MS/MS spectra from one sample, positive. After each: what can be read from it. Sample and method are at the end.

MsmsSpectrum(spectrum_id="S1", pepmass=506.4199, charge_state="1+", ms2={82.0652: (8, "C5H8N+"), 159.1169: (8, "C12H15+"), 187.1119: (7, "C13H15O+"), 204.1384: (26, "C13H18NO+"), 470.3989: (6, "C31H52NO2+ loss of 2 H2O"), 488.4099: (100, "C31H54NO3+ loss of H2O"), 489.4155: 7, 506.4264: (17, "C31H56NO4+ (precursor)")})
Assignment: Tentative composition C31H56NO4+. Estimated probability 0.63.

MsmsSpectrum(spectrum_id="S2", pepmass=437.3412, charge_state="1+", ms2={109.1012: (13, "C8H13+"), 149.0963: (14, "C10H13O+"), 419.3310: (20, "C30H43O+ loss of H2O"), 437.3433: (100, "C30H45O2+ (precursor)")})
Assignment: The ion is C30H45O2+. Estimated probability 0.99.

MsmsSpectrum(spectrum_id="S3", pepmass=726.5040, charge_state="1+", ms2={86.0964: (8, "C5H12N+"), 146.9818: (17, "C2H5NaO4P+"), 543.4377: (11, "C33H60NaO4+"), 667.4305: (22, "C35H65NaO8P+ loss of C3H9N"), 726.5029: (100, "C38H74NNaO8P+ (precursor)")})
Assignment: Lipid PC 30:1 (C38H74NO8P, [M+Na]+); chains and positions are not fixed. Estimated probability 0.95.

MsmsSpectrum(spectrum_id="S4", pepmass=726.5040, charge_state="1+", ms2={81.0699: (1, "C6H9+"), 83.0855: (1, "C6H11+"), 86.0965: (7, "C5H12N+"), 95.0855: (2, "C7H11+"), 109.1012: (1, "C8H13+"), 146.9819: (15, "C2H5NaO4P+"), 521.4562: (3, "C33H61O4+"), 543.4377: (8, "C33H60NaO4+"), 667.4307: (18, "C35H65NaO8P+ loss of C3H9N"), 668.4323: 1, 726.5029: (100, "C38H74NNaO8P+ (precursor)")})
Assignment: Lipid PC 30:1 (C38H74NO8P, [M+Na]+); chains and positions are not fixed. Estimated probability 0.94.

MsmsSpectrum(spectrum_id="S5", pepmass=700.4885, charge_state="1+", ms2={81.0699: 1, 83.0854: 1, 85.1012: 1, 86.0964: (6, "C5H12N+"), 95.0855: 2, 109.1014: 1, 146.9819: (15, "C2H5NaO4P+"), 183.1746: 1, 495.4385: (3, "C29H60NaO4+"), 517.4225: (5, "C31H58NaO4+"), 641.4156: (15, "C33H63NaO8P+ loss of C3H9N"), 642.4190: 1, 700.4885: (100, "C36H72NNaO8P+ (precursor)")})
Assignment: Level 3: C36H72NO8P | [M+Na]+ | PC 28:0 or isomer. Only the total of carbons and double bonds is known. (phosphatidylcholine).

MsmsSpectrum(spectrum_id="S6", pepmass=437.3412, charge_state="1+", ms2={81.0700: (75, "C6H9+"), 95.0855: (79, "C7H11+"), 107.0855: (47, "C8H11+"), 109.1012: (80, "C8H13+"), 149.0963: (100, "C10H13O+"), 363.3253: 51, 419.3321: (98, "C30H43O+ loss of H2O")})
Assignment: The ion is C30H45O2+. Estimated probability 0.99.

MsmsSpectrum(spectrum_id="S7", pepmass=700.4885, charge_state="1+", ms2={86.0964: (8, "C5H12N+"), 95.0856: 2, 146.9819: (17, "C2H5NaO4P+"), 495.4404: (3, "C31H59O4+"), 517.4222: (9, "C31H58NaO4+"), 641.4147: (20, "C33H63NaO8P+ loss of C3H9N"), 700.4883: (100, "C36H72NNaO8P+ (precursor)")})
Assignment: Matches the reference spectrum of PC 28:0: C36H72NO8P, ion [M+Na]+. Sum composition; the individual chains are not resolved. Compound class: phosphatidylcholine.

MsmsSpectrum(spectrum_id="S8", pepmass=437.3412, charge_state="1+", ms2={69.0335: (32, "C4H5O+"), 69.0699: (33, "C5H9+"), 79.0543: (36, "C6H7+"), 81.0699: (73, "C6H9+"), 93.0698: (100, "C7H9+"), 95.0855: (64, "C7H11+"), 105.0699: (54, "C8H9+"), 107.0855: (81, "C8H11+"), 109.1012: (55, "C8H13+"), 119.0857: (52, "C9H11+"), 121.1013: (84, "C9H13+"), 125.0961: (42, "C8H13O+"), 133.1013: (38, "C10H13+"), 145.1012: (32, "C11H13+"), 147.1172: (41, "C11H15+"), 159.1169: (36, "C12H15+")})
Assignment: The ion is C30H45O2+. Estimated probability 1.00.

MsmsSpectrum(spectrum_id="S9", pepmass=588.4983, charge_state="1+", ms2={67.0542: (15, "C5H7+"), 71.0855: (32, "C5H11+"), 81.0699: (25, "C6H9+"), 82.0651: (73, "C5H8N+"), 91.0542: (25, "C7H7+"), 93.0699: (26, "C7H9+"), 94.0651: (100, "C6H8N+"), 99.0804: (17, "C6H11O+"), 108.0807: (20, "C7H10N+"), 121.0648: (53, "C8H9O+"), 138.0915: (17, "C8H12NO+"), 191.1432: (22, "C13H19O+"), 286.2167: (15, "C19H28NO+"), 304.2271: (58, "C19H30NO2+"), 322.2379: (14, "C19H32NO3+"), 422.3628: (18, "C26H48NO3+"), 570.4880: (53, "C37H64NO3+ loss of H2O"), 588.4991: (44, "C37H66NO4+ (precursor)")})
Assignment: The ion is C37H66NO4+. Estimated probability 0.92.

MsmsSpectrum(spectrum_id="S10", pepmass=437.3412, charge_state="1+", ms2={55.0543: (35, "C4H7+"), 67.0542: (57, "C5H7+"), 69.0699: (44, "C5H9+"), 79.0543: (38, "C6H7+"), 81.0699: (100, "C6H9+"), 93.0699: (88, "C7H9+"), 95.0855: (80, "C7H11+"), 105.0699: (61, "C8H9+"), 107.0856: (91, "C8H11+"), 109.1013: (92, "C8H13+"), 119.0856: (69, "C9H11+"), 121.1012: (59, "C9H13+"), 133.1013: (53, "C10H13+"), 135.1169: (36, "C10H15+"), 145.1013: (46, "C11H13+"), 147.1169: (36, "C11H15+"), 149.0962: (35, "C10H13O+"), 159.1166: (37, "C12H15+"), 419.3305: (62, "C30H43O+ loss of H2O"), 437.3438: (99, "C30H45O2+ (precursor)")})
Assignment: The ion is C30H45O2+. Estimated probability 1.00.

MsmsSpectrum(spectrum_id="S11", pepmass=512.4307, charge_state="1+", ms2={164.1071: (10, "C10H14NO+"), 182.1176: (26, "C10H16NO2+"), 200.1284: (8, "C10H18NO3+"), 476.4099: (17, "C30H54NO3+ loss of 2 H2O"), 494.4207: (100, "C30H56NO4+ loss of H2O"), 512.4304: (9, "C30H58NO5+ (precursor)")})
Assignment: The ion is C30H58NO5+. Estimated probability 0.98.

MsmsSpectrum(spectrum_id="S12", pepmass=726.5040, charge_state="1+", ms2={86.0964: (7, "C5H12N+"), 146.9819: (14, "C2H5NaO4P+"), 521.4572: (3, "C33H61O4+"), 543.4380: (9, "C33H60NaO4+"), 667.4307: (19, "C35H65NaO8P+ loss of C3H9N"), 726.5037: (100, "C38H74NNaO8P+ (precursor)")})
Assignment: Lipid PC 30:1 (C38H74NO8P, [M+Na]+); chains and positions are not fixed. Estimated probability 0.96.

MsmsSpectrum(spectrum_id="S13", pepmass=455.3518, charge_state="1+", ms2={69.0699: (75, "C5H9+"), 81.0698: (100, "C6H9+"), 95.0855: (85, "C7H11+"), 109.1012: (64, "C8H13+")})
Assignment: The ion is C30H47O3+. Estimated probability 0.99.

MsmsSpectrum(spectrum_id="S14", pepmass=437.3413, charge_state="1+", ms2={81.0701: (6, "C6H9+"), 95.0856: (6, "C7H11+"), 107.0854: (6, "C8H11+"), 109.1013: (15, "C8H13+"), 133.1013: (6, "C10H13+"), 137.0962: (8, "C9H13O+"), 147.1171: (6, "C11H15+"), 149.0963: (16, "C10H13O+"), 419.3314: (24, "C30H43O+ loss of H2O"), 437.3426: (100, "C30H45O2+ (precursor)")})
Assignment: The ion is C30H45O2+. Likely class: Steroids and steroid derivatives. Estimated probability 1.00.

MsmsSpectrum(spectrum_id="S15", pepmass=678.5063, charge_state="1+", ms2={86.0964: (7, "C5H12N+"), 184.0734: (100, "C5H15NO4P+"), 678.5066: (67, "C36H73NO8P+ (precursor)")})
Assignment: Likely formula C36H72NO8P ([M+H]+, ion C36H73NO8P+). Likely class: Glycerophospholipids. Estimated probability 1.00.

MsmsSpectrum(spectrum_id="S16", pepmass=506.4199, charge_state="1+", ms2={67.0542: (20, "C5H7+"), 81.0699: (25, "C6H9+"), 82.0651: (70, "C5H8N+"), 94.0651: (29, "C6H8N+"), 95.0854: (20, "C7H11+"), 105.0700: (21, "C8H9+"), 121.0887: (21, "C8H11N+•"), 131.0857: (20, "C10H11+"), 159.1168: (21, "C12H15+"), 204.1383: (72, "C13H18NO+"), 488.4097: (100, "C31H54NO3+ loss of H2O")})
Assignment: Tentative composition C31H56NO4+. Estimated probability 0.88.

MsmsSpectrum(spectrum_id="S17", pepmass=606.5090, charge_state="1+", ms2={71.0855: (6, "C5H11+"), 82.0652: (9, "C5H8N+"), 94.0651: (12, "C6H8N+"), 99.0804: (6, "C6H11O+"), 284.2947: (6, "C18H38NO+"), 304.2273: (23, "C19H30NO2+"), 422.3623: (13, "C26H48NO3+"), 488.4104: (12, "C31H54NO3+"), 570.4883: (25, "C37H64NO3+ loss of 2 H2O"), 588.4986: (100, "C37H66NO4+ loss of H2O"), 589.5026: 8, 606.5165: 44})
Assignment: Tentative composition C37H68NO5+. Estimated probability 0.59.

MsmsSpectrum(spectrum_id="S18", pepmass=437.3412, charge_state="1+", ms2={109.1011: (8, "C8H13+"), 149.0962: (14, "C10H13O+"), 419.3305: (16, "C30H43O+ loss of H2O"), 437.3417: (100, "C30H45O2+ (precursor)")})
Assignment: The ion is C30H45O2+. Estimated probability 0.99.

MsmsSpectrum(spectrum_id="S19", pepmass=678.5063, charge_state="1+", ms2={86.0965: (6, "C5H12N+"), 184.0735: (100, "C5H15NO4P+"), 678.5070: (76, "C36H73NO8P+ (precursor)")})
Assignment: Likely formula C36H72NO8P ([M+H]+, ion C36H73NO8P+). Likely class: Glycerophospholipids. Estimated probability 1.00.

MsmsSpectrum(spectrum_id="S20", pepmass=437.3412, charge_state="1+", ms2={55.0543: (17, "C4H7+"), 67.0543: (25, "C5H7+"), 69.0699: (44, "C5H9+"), 79.0543: (21, "C6H7+"), 81.0699: (62, "C6H9+"), 83.0492: (21, "C5H7O+"), 91.0542: (17, "C7H7+"), 93.0699: (43, "C7H9+"), 95.0855: (52, "C7H11+"), 105.0700: (38, "C8H9+"), 107.0855: (46, "C8H11+"), 109.1011: (35, "C8H13+"), 119.0854: (31, "C9H11+"), 121.1012: (27, "C9H13+"), 131.0855: (19, "C10H11+"), 133.1010: (31, "C10H13+"), 135.0802: (20, "C9H11O+"), 145.1010: (20, "C11H13+"), 147.1169: (21, "C11H15+"), 149.0962: (63, "C10H13O+"), 159.1168: (19, "C12H15+"), 419.3286: 29, 437.3427: (100, "C30H45O2+ (precursor)")})
Assignment: The ion is C30H45O2+. Estimated probability 1.00.

MsmsSpectrum(spectrum_id="S21", pepmass=506.4200, charge_state="1+", ms2={82.0651: (10, "C5H8N+"), 159.1171: (9, "C12H15+"), 204.1384: (29, "C13H18NO+"), 488.4098: (100, "C31H54NO3+ loss of H2O"), 489.4136: 8, 506.4267: 16})
Assignment: Tentative composition C31H56NO4+. Estimated probability 0.63.

MsmsSpectrum(spectrum_id="S22", pepmass=490.3884, charge_state="1+", ms2={69.0699: (55, "C5H9+"), 81.0699: (95, "C6H9+"), 95.0855: (69, "C7H11+"), 490.3873: (100, "C30H52NO4+ (precursor)")})
Assignment: The ion is C30H52NO4+. Estimated probability 0.95.
